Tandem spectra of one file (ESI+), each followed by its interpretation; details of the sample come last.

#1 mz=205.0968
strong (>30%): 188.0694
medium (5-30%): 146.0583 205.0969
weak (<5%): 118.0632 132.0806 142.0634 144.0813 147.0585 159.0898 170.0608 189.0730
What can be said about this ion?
[M+H]+ of Tryptophan (C11H12N2O2); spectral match. NC(Cc1c[nH]c2ccccc12)C(=O)O Alternative with the same formula: O=C(O)CNCc1c[nH]c2ccccc12. Belongs to Indoles and derivatives. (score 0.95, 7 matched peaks). RT 1.8 min.

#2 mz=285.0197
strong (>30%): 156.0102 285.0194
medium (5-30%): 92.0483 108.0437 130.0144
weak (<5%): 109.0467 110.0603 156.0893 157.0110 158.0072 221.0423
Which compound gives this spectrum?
[M+H]+ of Sulfachloropyridazine (C10H9ClN4O2S); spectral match. Nc1ccc(S(=O)(=O)Nc2ccc(Cl)nn2)cc1 Could also be Sulfaclozine (Nc1ccc(S(=O)(=O)Nc2cncc(Cl)n2)cc1). Belongs to Benzenoids / Benzene and substituted derivatives. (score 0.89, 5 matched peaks). RT 2.9 min.

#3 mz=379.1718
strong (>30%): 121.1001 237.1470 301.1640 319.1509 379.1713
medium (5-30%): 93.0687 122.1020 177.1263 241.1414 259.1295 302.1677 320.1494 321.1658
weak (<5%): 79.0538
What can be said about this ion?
Ion C18H28NaO7+, likely [M+Na]+ of C18H28O7; structure open. Class: Carboxylic acids and derivatives. RT 4.6 min.

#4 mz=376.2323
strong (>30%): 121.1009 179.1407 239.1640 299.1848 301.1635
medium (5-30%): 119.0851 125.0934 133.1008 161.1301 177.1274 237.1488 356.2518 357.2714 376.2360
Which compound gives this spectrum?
Ion C18H34NO7+, likely [M+NH4]+ of C18H30O7; structure open. RT 4.7 min.

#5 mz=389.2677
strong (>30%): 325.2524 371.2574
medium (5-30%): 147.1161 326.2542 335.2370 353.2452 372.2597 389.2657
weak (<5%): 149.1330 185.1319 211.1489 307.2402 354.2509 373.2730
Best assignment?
The ion is C24H37O4+. Class: Steroids and steroid derivatives. RT 5.2 min.

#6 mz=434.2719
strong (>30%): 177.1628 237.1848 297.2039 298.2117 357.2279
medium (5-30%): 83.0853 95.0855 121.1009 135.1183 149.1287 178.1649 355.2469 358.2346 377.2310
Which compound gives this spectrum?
Ion C21H40NO8+, likely [M+NH4]+ of C21H36O8; structure open. Class: Carboxylic acids and derivatives. RT 5.8 min.
Possible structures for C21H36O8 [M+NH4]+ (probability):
- [7-acetyloxy-4,4-bis(3-acetyloxypropyl)heptyl] acetate, CC(=O)OCCCC(CCCOC(C)=O)(CCCOC(C)=O)CCCOC(C)=O: 7%
- [(2S,3S,4R)-2,3,4-triacetyloxytridecyl] acetate, CCCCCCCCCC(OC(C)=O)C(OC(C)=O)C(COC(C)=O)OC(C)=O: 5%
- something else: 88%

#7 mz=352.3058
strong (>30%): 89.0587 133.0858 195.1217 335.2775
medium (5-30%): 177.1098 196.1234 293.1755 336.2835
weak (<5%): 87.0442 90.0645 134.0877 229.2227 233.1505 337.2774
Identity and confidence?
Ion C18H42NO5+, likely [M+NH4]+ of C18H38O5; structure open. Class: Organooxygen compounds. RT 5.9 min.
Possible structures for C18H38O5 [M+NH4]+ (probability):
- 2-[2-[2-(2-decoxyethoxy)ethoxy]ethoxy]ethanol, CCCCCCCCCCOCCOCCOCCOCCO: 49%
- 2-[2-[2-[2-(2-methylnonoxy)ethoxy]ethoxy]ethoxy]ethanol, CCCCCCCC(C)COCCOCCOCCOCCO: 6%
- 2-[2-[2-[2-(8-methylnonoxy)ethoxy]ethoxy]ethoxy]ethanol, CC(C)CCCCCCCOCCOCCOCCOCCO: 6%
- 2-[2-[2-[2-(2-propylheptoxy)ethoxy]ethoxy]ethoxy]ethanol, CCCCCC(CCC)COCCOCCOCCOCCO: 4%
- something else: 35%

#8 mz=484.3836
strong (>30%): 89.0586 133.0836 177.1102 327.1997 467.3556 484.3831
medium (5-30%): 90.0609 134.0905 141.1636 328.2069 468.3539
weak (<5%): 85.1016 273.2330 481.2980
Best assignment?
The ion is C24H54NO8+. Class: Organooxygen compounds. RT 5.9 min.

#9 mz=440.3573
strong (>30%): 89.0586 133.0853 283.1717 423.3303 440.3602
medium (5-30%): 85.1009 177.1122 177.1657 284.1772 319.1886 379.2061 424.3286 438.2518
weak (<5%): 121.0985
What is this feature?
The ion is C22H50NO7+. Class: Organooxygen compounds. RT 5.9 min.

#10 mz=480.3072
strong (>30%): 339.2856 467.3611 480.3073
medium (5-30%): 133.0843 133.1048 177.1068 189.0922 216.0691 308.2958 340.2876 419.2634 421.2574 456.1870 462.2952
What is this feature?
Level 3: LPE 18:1 | C23H46NO7P | [M+H]+. The chain is known only by its carbons and double bonds. RT 6.0 min.

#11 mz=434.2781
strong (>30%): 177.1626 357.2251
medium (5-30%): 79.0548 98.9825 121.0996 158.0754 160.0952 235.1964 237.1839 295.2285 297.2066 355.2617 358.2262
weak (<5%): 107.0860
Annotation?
Ion C21H40NO8+, likely [M+NH4]+ of C21H36O8; structure open. Class: Carboxylic acids and derivatives. RT 6.0 min.
Possible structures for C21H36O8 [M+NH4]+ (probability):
- [7-acetyloxy-4,4-bis(3-acetyloxypropyl)heptyl] acetate, CC(=O)OCCCC(CCCOC(C)=O)(CCCOC(C)=O)CCCOC(C)=O: 15%
- [(2S,3S,4R)-2,3,4-triacetyloxytridecyl] acetate, CCCCCCCCCC(OC(C)=O)C(OC(C)=O)C(COC(C)=O)OC(C)=O: 11%
- something else: 74%

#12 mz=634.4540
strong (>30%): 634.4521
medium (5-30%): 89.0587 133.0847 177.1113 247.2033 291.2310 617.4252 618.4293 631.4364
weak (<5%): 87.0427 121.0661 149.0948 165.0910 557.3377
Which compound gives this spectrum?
Nonoxynol-9, CCCCCCCCCc1ccc(OCCOCCOCCOCCOCCOCCOCCOCCOCCO)cc1 or a close isomer (C33H60O10, [M+NH4]+). RT 6.4 min.
Possible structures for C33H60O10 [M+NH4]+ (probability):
- Nonoxynol-9, CCCCCCCCCc1ccc(OCCOCCOCCOCCOCCOCCOCCOCCOCCO)cc1: 28%
- CCCCCCC(C)(C)c1ccc(OCCOCCOCCOCCOCCOCCOCCOCCOCCO)cc1: 7%
- CCC(C)CC(C)(CC)c1ccc(OCCOCCOCCOCCOCCOCCOCCOCCOCCO)cc1: 3%
- something else: 62%

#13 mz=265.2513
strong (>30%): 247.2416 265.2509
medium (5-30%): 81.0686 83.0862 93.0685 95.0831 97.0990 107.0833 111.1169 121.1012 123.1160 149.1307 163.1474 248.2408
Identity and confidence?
The ion is C18H33O+. RT 6.5 min.

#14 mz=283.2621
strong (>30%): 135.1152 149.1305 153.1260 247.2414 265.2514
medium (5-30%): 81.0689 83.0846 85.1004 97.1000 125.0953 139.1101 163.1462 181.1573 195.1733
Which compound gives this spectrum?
The ion is C18H35O2+. RT 6.5 min.

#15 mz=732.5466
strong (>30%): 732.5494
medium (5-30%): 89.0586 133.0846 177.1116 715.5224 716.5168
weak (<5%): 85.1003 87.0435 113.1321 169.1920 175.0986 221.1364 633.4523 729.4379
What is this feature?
The ion is C36H78NO13+. Class: Organooxygen compounds. RT 6.6 min.

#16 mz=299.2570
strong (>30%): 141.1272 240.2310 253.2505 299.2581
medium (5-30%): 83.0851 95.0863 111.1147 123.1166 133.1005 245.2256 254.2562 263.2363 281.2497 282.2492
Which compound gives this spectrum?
The ion is C18H35O3+. Class: Fatty Acyls. RT 6.6 min.

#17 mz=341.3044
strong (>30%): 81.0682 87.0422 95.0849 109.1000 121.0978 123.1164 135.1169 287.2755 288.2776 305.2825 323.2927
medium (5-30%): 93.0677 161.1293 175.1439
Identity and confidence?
Ion C21H41O3+, likely [M+H]+ of C21H40O3; structure open. RT 6.7 min.
Possible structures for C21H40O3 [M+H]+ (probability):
- henicosa-12,15-diene-1,2,4-triol, CCCCCC=CCC=CCCCCCCCC(O)CC(O)CO: 27%
- henicosa-12,15-diene-1,2,3-triol, CCCCCC=CCC=CCCCCCCCCC(O)C(O)CO: 5%
- something else: 68%

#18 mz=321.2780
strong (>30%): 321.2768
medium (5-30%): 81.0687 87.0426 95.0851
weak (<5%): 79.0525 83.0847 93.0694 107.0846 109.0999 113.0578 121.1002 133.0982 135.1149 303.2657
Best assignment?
The ion is C21H37O2+. RT 6.8 min.

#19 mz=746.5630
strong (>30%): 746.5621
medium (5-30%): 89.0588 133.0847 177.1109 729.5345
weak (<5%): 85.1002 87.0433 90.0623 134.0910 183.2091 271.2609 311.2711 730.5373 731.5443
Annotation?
Ion C37H80NO13+, likely [M+NH4]+ of C37H76O13; structure open. Class: Organooxygen compounds. RT 6.9 min.
Possible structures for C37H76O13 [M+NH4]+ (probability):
- CCCCCCCCCCCCCOCCOCCOCCOCCOCCOCCOCCOCCOCCOCCOCCOCCO: 34%
- CC(C)CCCCCCCCCCOCCOCCOCCOCCOCCOCCOCCOCCOCCOCCOCCOCCO: 6%
- something else: 60%

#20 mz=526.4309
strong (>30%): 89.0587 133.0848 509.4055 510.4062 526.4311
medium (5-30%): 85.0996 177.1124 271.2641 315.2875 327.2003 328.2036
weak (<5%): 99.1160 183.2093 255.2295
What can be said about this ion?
Ion C27H60NO8+, likely [M+NH4]+ of C27H56O8; structure open. Class: Organooxygen compounds. RT 6.9 min.
Possible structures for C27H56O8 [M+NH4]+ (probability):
- CCCCCCCCCCCCCOCCOCCOCCOCCOCCOCCOCCO: 23%
- CC(C)CCCCCCCCCCOCCOCCOCCOCCOCCOCCOCCO: 16%
- something else: 61%

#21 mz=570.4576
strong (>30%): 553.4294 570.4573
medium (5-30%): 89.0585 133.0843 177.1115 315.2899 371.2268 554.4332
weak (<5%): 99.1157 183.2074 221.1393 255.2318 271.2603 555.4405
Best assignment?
Ion C29H64NO9+, likely [M+NH4]+ of C29H60O9; structure open. Class: Organooxygen compounds. RT 7.0 min.
Possible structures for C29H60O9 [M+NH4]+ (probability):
- CCCCCCCCCCCCCOCCOCCOCCOCCOCCOCCOCCOCCO: 33%
- CC(C)CCCCCCCCCCOCCOCCOCCOCCOCCOCCOCCOCCO: 7%
- something else: 60%

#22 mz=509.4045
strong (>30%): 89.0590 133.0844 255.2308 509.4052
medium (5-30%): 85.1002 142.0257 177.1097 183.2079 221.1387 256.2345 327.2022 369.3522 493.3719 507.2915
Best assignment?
Ion C27H57O8+, likely [M+H]+ of C27H56O8; structure open. Class: Organooxygen compounds. RT 7.0 min.
Possible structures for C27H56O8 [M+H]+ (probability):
- CCCCCCCCCCCCCOCCOCCOCCOCCOCCOCCOCCO: 20%
- CC(C)CCCCCCCCCCOCCOCCOCCOCCOCCOCCOCCO: 5%
- something else: 75%

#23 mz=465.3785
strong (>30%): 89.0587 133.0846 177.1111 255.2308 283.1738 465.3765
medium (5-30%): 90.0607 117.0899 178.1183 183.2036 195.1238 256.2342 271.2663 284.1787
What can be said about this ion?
Ion C25H53O7+, likely [M+H]+ of C25H52O7; structure open. Class: Organooxygen compounds. RT 7.0 min.
Possible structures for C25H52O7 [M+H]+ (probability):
- CCCCCCCCCCCCCOCCOCCOCCOCCOCCOCCO: 26%
- CC(C)CCCCCCCCCCOCCOCCOCCOCCOCCOCCO: 4%
- something else: 70%

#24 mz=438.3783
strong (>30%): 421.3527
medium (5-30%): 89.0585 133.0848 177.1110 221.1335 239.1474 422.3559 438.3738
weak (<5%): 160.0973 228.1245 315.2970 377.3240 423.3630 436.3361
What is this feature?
Ion C23H52NO6+, likely [M+NH4]+ of C23H48O6; structure open. Class: Organooxygen compounds. RT 7.0 min.
Possible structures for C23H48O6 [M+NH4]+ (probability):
- 2-[2-[2-[2-(2-tridecoxyethoxy)ethoxy]ethoxy]ethoxy]ethanol, CCCCCCCCCCCCCOCCOCCOCCOCCOCCO: 37%
- CCCCCCCCCCC(C)COCCOCCOCCOCCOCCO (in silico): 3%
- something else: 60%

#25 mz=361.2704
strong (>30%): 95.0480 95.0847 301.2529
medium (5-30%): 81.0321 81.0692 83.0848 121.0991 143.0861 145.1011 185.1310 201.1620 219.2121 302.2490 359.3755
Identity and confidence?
The ion is C21H38NaO3+. This ion alone may not settle the call. RT 7.1 min.

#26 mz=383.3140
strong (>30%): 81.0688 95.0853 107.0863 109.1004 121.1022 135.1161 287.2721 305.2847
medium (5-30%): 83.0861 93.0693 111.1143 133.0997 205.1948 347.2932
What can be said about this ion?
Ion C23H43O4+, likely [M+H]+ of C23H42O4; structure open. Class: Fatty Acyls. RT 7.3 min.
Possible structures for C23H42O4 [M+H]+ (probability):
- 2,4-dihydroxyhenicosa-12,15-dienyl acetate, CCCCCC=CCC=CCCCCCCCC(O)CC(O)COC(C)=O: 37%
- something else: 63%

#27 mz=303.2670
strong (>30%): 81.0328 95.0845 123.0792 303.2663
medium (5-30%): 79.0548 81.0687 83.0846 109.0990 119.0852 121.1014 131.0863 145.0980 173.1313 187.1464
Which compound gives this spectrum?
The ion is C21H35O+. RT 7.3 min.
Possible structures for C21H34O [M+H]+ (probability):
- 2-[(8Z,11Z)-heptadeca-8,11-dienyl]furan, CCCCCC=CCC=CCCCCCCCc1ccco1: 11%
- something else: 89%

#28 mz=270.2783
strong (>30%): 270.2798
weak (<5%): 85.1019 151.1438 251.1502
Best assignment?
The ion is C17H36NO+. RT 7.6 min.

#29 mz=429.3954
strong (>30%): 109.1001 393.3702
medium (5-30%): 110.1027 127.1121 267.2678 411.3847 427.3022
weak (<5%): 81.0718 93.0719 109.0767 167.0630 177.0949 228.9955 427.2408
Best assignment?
Ion C26H53O4+, likely [M+H]+ of C26H52O4; structure open. Class: Fatty Acyls. RT 8.4 min.

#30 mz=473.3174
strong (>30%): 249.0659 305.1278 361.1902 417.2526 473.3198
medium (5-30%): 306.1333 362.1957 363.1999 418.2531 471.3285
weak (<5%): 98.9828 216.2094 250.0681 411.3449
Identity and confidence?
Ion C29H46O3P+, likely [M+H]+ of C29H45O3P; structure open. Class: Benzene and substituted derivatives. RT 8.4 min.
Possible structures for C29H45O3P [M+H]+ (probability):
- CC(C)(C)c1ccc(OP(C)(=O)Oc2ccc(C(C)(C)C)cc2C(C)(C)C)c(C(C)(C)C)c1: 25%
- bis(2,4-ditert-butylphenyl) methyl phosphite, COP(Oc1ccc(C(C)(C)C)cc1C(C)(C)C)Oc1ccc(C(C)(C)C)cc1C(C)(C)C: 14%
- Cc1cc(C(C)(C)C)c(OP(O)Oc2ccc(C(C)(C)C)cc2C(C)(C)C)c(C(C)(C)C)c1: 11%
- something else: 50%

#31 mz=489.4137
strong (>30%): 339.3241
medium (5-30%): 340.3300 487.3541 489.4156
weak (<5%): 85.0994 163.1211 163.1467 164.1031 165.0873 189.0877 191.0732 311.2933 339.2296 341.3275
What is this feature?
Ion C28H57O6+, likely [M+H]+ of C28H56O6; structure open. Class: Fatty Acyls. RT 8.7 min.
Possible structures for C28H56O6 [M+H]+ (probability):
- CCCCCCCCCCCCCCCCCCCC(=O)OCCOCCOCCOCCO (in silico): 14%
- CCCCCCCCC=CCCCCCCCCOCCOCCOCCOCCOCCO: 3%
- something else: 83%

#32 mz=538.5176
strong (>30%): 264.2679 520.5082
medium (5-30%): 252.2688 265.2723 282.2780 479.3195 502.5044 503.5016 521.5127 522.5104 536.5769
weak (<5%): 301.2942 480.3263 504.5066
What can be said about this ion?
Head-group and chain ions give ceramide: Cer 18:1;O2/16:0, C34H67NO3, [M+H]+. RT 9.9 min.

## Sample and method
Sample origin: Homo sapiens
Instrument: maXis
Study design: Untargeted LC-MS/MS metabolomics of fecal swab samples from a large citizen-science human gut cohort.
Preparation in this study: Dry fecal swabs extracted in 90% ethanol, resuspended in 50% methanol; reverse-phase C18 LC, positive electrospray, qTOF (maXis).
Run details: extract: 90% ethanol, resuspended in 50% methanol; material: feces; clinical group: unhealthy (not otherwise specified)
Dataset: AmericanGut3K dataset
